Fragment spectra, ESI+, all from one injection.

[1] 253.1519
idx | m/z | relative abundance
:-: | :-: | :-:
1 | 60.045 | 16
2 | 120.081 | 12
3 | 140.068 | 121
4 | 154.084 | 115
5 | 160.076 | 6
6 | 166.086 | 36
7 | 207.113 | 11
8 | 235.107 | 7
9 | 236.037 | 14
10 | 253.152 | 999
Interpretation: Ion formula C11H22N2NaO3+; adduct and structure open. This ion alone may not settle the call. It comes off at 8.1 min.

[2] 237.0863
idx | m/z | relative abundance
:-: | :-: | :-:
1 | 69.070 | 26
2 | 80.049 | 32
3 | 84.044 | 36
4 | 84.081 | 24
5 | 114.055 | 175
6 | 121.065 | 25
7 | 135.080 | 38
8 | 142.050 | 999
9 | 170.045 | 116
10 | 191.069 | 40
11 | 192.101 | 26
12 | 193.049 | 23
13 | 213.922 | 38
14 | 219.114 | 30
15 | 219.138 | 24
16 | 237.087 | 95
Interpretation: Fragments: 170.045 C7H8NO4+, 142.050 C6H8NO3+, 114.055 C5H8NO2+. C11H13N2O4+; most likely C11H12N2O4 as [M+H]+. No structure assigned. It comes off at 8.4 min.
Structure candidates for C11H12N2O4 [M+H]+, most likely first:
O=C(CN1C(=O)CCC1C(=O)O)c1ccc[nH]1 (in silico) 0.16
not listed 0.84

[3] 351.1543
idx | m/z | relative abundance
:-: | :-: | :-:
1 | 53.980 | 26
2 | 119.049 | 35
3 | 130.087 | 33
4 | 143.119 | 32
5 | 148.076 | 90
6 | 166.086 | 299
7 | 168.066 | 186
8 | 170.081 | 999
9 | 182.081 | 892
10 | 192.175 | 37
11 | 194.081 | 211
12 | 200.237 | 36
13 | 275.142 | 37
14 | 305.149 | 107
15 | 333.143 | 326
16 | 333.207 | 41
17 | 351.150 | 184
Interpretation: Assigned ions: 333.143 C17H21N2O5+, 182.081 C9H12NO3+, 170.081 C8H12NO3+, 166.086 C9H12NO2+. Ion formula C17H23N2O6+; adduct and structure open. It comes off at 8.9 min.

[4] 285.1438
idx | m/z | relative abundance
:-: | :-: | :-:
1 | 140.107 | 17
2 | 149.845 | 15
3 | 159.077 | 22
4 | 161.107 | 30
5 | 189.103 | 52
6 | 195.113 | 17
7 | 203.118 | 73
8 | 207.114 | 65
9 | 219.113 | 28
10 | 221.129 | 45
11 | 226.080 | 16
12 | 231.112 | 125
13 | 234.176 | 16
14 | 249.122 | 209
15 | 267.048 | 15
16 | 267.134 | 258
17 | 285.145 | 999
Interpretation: Assigned ions: 267.134 C13H19N2O4+, 249.122 C13H17N2O3+. C13H21N2O5+; most likely C13H20N2O5 as [M+H]+. No structure assigned. It comes off at 8.3 min.

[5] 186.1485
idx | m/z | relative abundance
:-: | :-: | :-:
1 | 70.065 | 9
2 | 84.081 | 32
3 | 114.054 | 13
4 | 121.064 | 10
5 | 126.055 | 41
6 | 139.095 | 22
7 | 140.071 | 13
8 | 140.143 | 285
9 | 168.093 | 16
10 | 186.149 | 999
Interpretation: Fragment formulas: 140.143 C9H18N+, 114.054 C5H8NO2+, 84.081 C5H10N+. C10H20NO2+; most likely C10H19NO2 as [M+H]+. No structure assigned. Likely class: Carboxylic acids and derivatives. It comes off at 8.3 min.

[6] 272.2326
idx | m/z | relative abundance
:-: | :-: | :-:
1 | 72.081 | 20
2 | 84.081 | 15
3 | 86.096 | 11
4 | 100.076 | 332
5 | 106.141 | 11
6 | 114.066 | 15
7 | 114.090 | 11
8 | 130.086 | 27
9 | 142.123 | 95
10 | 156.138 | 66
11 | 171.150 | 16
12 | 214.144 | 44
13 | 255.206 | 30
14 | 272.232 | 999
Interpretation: Assigned ions: 142.123 C8H16NO+, 100.076 C5H10NO+. C14H30N3O2+; most likely C14H29N3O2 as [M+H]+. No structure assigned. It comes off at 8.4 min.
Structure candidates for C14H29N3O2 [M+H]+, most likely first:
CCCCC(=O)NCCCCNCCCNC(C)=O (in silico) 0.16
CCCCC(=O)NCCCNCCCCNC(C)=O (in silico) 0.05
not listed 0.79

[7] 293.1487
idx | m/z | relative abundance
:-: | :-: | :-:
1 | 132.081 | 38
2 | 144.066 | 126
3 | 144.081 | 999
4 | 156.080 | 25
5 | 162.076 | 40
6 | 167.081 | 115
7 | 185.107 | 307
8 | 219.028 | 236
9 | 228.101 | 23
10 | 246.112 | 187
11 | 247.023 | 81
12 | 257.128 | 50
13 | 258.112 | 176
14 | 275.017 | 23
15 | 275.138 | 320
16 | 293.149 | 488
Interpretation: Assigned ions: 275.138 C15H19N2O3+, 185.107 C12H13N2+, 144.081 C10H10N+. C15H21N2O4+; most likely C15H20N2O4 as [M+H]+. No structure assigned. It comes off at 8.8 min.
Structure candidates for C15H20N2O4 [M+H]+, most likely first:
2-[2-(1H-indol-3-yl)ethylamino]oxane-3,4,5-triol, OC1COC(NCCc2c[nH]c3ccccc23)C(O)C1O 0.08
OCC(O)C(O)C(O)C1NCCc2c1[nH]c1ccccc21 (in silico) 0.08
not listed 0.84

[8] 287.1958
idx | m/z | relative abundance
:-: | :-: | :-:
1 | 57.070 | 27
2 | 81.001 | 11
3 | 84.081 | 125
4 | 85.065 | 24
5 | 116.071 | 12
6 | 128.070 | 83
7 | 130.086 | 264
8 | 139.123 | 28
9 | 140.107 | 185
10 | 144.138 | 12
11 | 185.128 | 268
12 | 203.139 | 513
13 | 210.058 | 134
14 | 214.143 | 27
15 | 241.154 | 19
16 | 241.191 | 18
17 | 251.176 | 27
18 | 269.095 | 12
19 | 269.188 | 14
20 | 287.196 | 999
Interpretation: C14H27N2O4+; most likely C14H26N2O4 as [M+H]+. No structure assigned. Likely class: Carboxylic acids and derivatives. It comes off at 8.2 min.

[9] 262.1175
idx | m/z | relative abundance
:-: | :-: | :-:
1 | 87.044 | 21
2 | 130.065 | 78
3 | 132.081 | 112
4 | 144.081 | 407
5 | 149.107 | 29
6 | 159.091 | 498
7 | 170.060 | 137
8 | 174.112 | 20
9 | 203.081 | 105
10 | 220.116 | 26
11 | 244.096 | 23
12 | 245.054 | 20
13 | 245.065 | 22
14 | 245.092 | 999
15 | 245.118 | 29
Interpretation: The precursor loses H3N (ammonia) to 245.092. Characteristic ions: 159.091 tryptophan immonium. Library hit: Trp-gly; C13H15N3O3; [M+H]+; NC(Cc1c[nH]c2ccccc12)C(=O)NCC(=O)O. Class: Carboxylic acids and derivatives. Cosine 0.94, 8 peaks. It comes off at 8.3 min.

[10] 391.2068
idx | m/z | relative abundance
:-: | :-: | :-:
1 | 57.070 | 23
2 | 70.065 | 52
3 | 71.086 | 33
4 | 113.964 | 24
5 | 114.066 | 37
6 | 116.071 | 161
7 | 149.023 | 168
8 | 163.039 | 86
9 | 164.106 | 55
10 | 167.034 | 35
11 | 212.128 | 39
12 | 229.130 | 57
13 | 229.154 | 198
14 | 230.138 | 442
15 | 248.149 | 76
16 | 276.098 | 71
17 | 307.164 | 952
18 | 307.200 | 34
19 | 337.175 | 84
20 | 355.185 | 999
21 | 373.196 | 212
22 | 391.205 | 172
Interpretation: Assigned ions: 355.185 C17H27N2O6+, 307.164 C16H23N2O4+, 230.138 C11H20NO4+. C17H31N2O8+; most likely C17H30N2O8 as [M+H]+. No structure assigned. Likely class: Carboxylic acids and derivatives. It comes off at 8.1 min.
Structure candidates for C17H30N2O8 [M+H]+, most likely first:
CC(C)CC(NCC(=O)C(O)C(O)C(O)CO)C(=O)N1CCCC1C(=O)O (in silico) 0.15
not listed 0.85

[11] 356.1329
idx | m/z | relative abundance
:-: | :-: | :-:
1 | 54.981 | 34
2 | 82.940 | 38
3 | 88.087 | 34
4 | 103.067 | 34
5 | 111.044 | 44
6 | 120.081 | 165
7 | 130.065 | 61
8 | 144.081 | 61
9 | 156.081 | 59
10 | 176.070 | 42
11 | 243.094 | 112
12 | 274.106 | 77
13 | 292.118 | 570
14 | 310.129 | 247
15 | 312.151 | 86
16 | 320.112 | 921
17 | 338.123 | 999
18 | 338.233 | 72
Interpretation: Peaks explained: 338.123 C16H20NO7+, 320.112 C16H18NO6+, 292.118 C15H18NO5+. C16H22NO8+; most likely C16H21NO8 as [M+H]+. No structure assigned. Likely class: Carboxylic acids and derivatives. It comes off at 8.2 min.
Structure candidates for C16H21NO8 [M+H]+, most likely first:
COC1C(C(=O)NC(Cc2ccccc2)C(=O)O)OC(O)C(O)C1O (in silico) 0.10
COC1C(O)OC(C(=O)NC(Cc2ccccc2)C(=O)O)C(O)C1O (in silico) 0.03
not listed 0.87

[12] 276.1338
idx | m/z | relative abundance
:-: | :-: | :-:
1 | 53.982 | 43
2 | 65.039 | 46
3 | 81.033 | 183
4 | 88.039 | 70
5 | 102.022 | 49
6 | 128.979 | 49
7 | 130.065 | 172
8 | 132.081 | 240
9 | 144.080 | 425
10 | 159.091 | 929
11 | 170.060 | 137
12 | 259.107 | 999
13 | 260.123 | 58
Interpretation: Fragment formulas: 259.107 C14H15N2O3+, 170.060 C11H8NO+, 159.091 C10H11N2+, 144.080 C10H10N+, 132.081 C9H10N+, 130.065 C9H8N+. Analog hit: Trp-gly | NC(Cc1c[nH]c2ccccc12)C(=O)NCC(=O)O | [M+H]+ | delta +14.0157 | +CH2. So [M+H]+ of C14H17N3O3. Suggests one more CH2 (methylated form or homolog). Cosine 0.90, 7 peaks. It comes off at 8.3 min.

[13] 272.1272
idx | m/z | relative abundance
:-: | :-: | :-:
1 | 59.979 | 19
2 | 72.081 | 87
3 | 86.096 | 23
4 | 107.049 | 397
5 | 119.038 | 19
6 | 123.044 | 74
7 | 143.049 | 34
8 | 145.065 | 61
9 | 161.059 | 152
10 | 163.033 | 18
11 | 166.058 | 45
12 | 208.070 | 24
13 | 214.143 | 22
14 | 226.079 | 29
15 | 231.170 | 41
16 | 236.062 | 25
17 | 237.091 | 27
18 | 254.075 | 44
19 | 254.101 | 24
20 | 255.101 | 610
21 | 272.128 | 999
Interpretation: Fragments: 255.101 C16H15O3+, 161.059 C10H9O2+, 107.049 C7H7O+. Level 2: Higenamine | C16H17NO3 | [M+H]+ | c1cc(CC2NCCc3cc(O)c(O)cc32)ccc1O Stereochemistry is not determined. Compound class: Isoquinolines and derivatives. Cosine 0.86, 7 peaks. It comes off at 8.2 min.

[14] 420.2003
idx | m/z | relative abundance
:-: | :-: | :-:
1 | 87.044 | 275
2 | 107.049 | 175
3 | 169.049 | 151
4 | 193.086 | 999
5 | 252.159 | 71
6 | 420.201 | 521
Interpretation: Fragments: 193.086 C11H13O3+, 107.049 C7H7O+, 87.044 C4H7O2+. Ion formula C22H30NO7+; adduct and structure open. It comes off at 8.7 min.

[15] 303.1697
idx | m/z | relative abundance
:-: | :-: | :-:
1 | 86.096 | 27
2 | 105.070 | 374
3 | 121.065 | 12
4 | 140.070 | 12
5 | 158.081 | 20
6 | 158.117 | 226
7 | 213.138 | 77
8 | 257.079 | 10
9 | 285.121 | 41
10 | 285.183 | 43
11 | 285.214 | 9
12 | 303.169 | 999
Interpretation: Peaks explained: 213.138 C14H17N2+, 158.117 C8H16NO2+, 105.070 C8H9+, 86.096 C5H12N+. Tentative composition C17H23N2O3+. It comes off at 8.3 min.

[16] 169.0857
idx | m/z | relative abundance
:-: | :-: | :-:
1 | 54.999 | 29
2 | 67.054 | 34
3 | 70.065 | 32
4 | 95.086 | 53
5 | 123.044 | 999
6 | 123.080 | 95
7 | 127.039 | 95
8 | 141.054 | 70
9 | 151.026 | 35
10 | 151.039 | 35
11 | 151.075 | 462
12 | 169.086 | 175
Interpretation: Peaks explained: 151.075 C9H11O2+, 123.044 C7H7O2+. Ion formula C9H13O3+; adduct and structure open. It comes off at 8.4 min.

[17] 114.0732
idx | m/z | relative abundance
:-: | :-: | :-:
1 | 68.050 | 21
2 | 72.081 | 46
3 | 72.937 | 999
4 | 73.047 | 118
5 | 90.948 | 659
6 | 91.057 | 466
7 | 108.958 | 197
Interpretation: Unassigned. It comes off at 8.4 min.

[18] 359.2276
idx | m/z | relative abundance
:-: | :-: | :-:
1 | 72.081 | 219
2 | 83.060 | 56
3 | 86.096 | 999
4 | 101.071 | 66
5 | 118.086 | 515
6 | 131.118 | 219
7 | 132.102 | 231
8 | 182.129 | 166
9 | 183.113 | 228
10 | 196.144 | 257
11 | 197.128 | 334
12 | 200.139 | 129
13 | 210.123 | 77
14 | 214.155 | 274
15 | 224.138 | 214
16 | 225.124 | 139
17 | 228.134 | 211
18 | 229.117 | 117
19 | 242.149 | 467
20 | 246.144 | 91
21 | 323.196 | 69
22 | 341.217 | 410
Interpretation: Peaks explained: 341.217 C16H29N4O4+, 242.149 C11H20N3O3+, 118.086 C5H12NO2+, 86.096 C5H12N+. C16H31N4O5+; most likely C16H30N4O5 as [M+H]+. No structure assigned. Likely class: Carboxylic acids and derivatives. It comes off at 8.7 min.
Structure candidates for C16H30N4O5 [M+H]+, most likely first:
Ile-Gln-Val, CCC(C)C(N)C(=O)NC(CCC(N)=O)C(=O)NC(C(=O)O)C(C)C 0.18
Leu-Gln-Val, CC(C)CC(N)C(=O)NC(CCC(N)=O)C(=O)NC(C(=O)O)C(C)C 0.11
not listed 0.71

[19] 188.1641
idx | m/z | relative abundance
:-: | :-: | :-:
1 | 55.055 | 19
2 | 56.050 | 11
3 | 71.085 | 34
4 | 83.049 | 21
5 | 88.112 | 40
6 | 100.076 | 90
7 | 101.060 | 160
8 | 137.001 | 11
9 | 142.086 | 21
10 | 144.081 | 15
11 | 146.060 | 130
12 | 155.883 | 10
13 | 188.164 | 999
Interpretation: Assigned ions: 101.060 C5H9O2+, 100.076 C5H10NO+, 88.112 C5H14N+. C10H22NO2+; most likely C10H21NO2 as [M+H]+. No structure assigned. It comes off at 8.5 min.

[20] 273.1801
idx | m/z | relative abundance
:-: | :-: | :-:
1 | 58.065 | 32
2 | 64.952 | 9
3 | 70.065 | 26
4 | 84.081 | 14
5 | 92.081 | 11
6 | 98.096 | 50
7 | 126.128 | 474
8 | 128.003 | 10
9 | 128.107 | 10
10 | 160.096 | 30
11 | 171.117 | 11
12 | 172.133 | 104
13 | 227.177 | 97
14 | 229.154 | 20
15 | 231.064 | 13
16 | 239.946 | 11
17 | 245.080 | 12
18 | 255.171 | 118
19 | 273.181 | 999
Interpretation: Fragment formulas: 255.171 C13H23N2O3+, 172.133 C9H18NO2+, 160.096 C7H14NO3+, 126.128 C8H16N+, 98.096 C6H12N+, 58.065 C3H8N+. Ion formula C13H25N2O4+; adduct and structure open. Likely class: Carboxylic acids and derivatives. It comes off at 8.5 min.

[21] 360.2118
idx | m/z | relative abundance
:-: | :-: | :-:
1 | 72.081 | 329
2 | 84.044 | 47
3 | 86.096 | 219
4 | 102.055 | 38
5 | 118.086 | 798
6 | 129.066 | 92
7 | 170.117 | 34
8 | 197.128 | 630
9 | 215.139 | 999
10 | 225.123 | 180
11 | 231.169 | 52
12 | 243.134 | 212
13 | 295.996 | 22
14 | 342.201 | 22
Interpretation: Peaks explained: 243.134 C11H19N2O4+, 215.139 C10H19N2O3+, 197.128 C10H17N2O2+, 118.086 C5H12NO2+, 86.096 C5H12N+, 72.081 C4H10N+. C16H30N3O6+; most likely C16H29N3O6 as [M+H]+. No structure assigned. It comes off at 8.7 min.
Structure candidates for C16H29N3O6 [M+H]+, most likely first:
Glu-Leu-Val, CC(C)CC(NC(=O)C(N)CCC(=O)O)C(=O)NC(C(=O)O)C(C)C 0.20
Glu-Ile-Val, CCC(C)C(NC(=O)C(N)CCC(=O)O)C(=O)NC(C(=O)O)C(C)C 0.07
not listed 0.73

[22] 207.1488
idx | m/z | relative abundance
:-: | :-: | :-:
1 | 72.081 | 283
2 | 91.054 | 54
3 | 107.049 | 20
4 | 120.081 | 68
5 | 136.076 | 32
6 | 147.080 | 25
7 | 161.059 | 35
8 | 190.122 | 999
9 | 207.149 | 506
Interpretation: Fragment formulas: 190.122 C12H16NO+, 120.081 C8H10N+, 91.054 C7H7+, 72.081 C4H10N+. C12H19N2O+; most likely C12H18N2O as [M+H]+. No structure assigned. Likely class: Benzene and substituted derivatives. It comes off at 8.4 min.
Structure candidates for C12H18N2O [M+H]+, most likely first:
N-(4-aminobutyl)-2-phenylacetamide, NCCCCNC(=O)Cc1ccccc1 (in silico) 0.22
not listed 0.78

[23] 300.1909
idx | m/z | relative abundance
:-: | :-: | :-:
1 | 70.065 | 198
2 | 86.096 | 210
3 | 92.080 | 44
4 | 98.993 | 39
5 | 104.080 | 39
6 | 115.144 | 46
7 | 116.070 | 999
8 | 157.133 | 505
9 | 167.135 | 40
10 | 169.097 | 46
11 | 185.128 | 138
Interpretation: Main product ions: 157.133 C8H17N2O+, 116.070 C5H10NO2+, 86.096 C5H12N+, 70.065 C4H8N+. C14H26N3O4+; most likely C14H25N3O4 as [M+H]+. No structure assigned. Likely class: Carboxylic acids and derivatives. It comes off at 8.7 min.
Structure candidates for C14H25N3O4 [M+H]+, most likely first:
Ala-Ile-Pro, CCC(C)C(NC(=O)C(C)N)C(=O)N1CCCC1C(=O)O 0.11
Ala-Leu-Pro, CC(C)CC(NC(=O)C(C)N)C(=O)N1CCCC1C(=O)O 0.09
not listed 0.80

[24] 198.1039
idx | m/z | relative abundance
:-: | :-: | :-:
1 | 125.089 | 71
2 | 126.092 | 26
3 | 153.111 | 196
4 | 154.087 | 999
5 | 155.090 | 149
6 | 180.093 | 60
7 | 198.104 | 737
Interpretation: No confident match or formula. It comes off at 8.2 min.

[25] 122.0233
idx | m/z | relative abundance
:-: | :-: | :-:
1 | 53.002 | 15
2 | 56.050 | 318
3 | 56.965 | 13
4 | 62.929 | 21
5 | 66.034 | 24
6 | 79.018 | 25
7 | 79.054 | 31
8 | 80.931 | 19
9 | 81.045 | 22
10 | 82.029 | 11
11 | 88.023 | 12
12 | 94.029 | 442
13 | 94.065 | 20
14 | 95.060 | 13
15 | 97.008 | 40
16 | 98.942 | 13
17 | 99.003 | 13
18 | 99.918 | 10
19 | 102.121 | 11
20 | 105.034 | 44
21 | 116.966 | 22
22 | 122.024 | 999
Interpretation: Main product ions: 94.029 C5H4NO+, 79.018 C5H3O+. Ion formula C6H4NO2+; adduct and structure open. It comes off at 8.7 min.

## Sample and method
Species: Homo sapiens
Extract: lyophilized
Treatment: omnivore diet
Material: stool
Method: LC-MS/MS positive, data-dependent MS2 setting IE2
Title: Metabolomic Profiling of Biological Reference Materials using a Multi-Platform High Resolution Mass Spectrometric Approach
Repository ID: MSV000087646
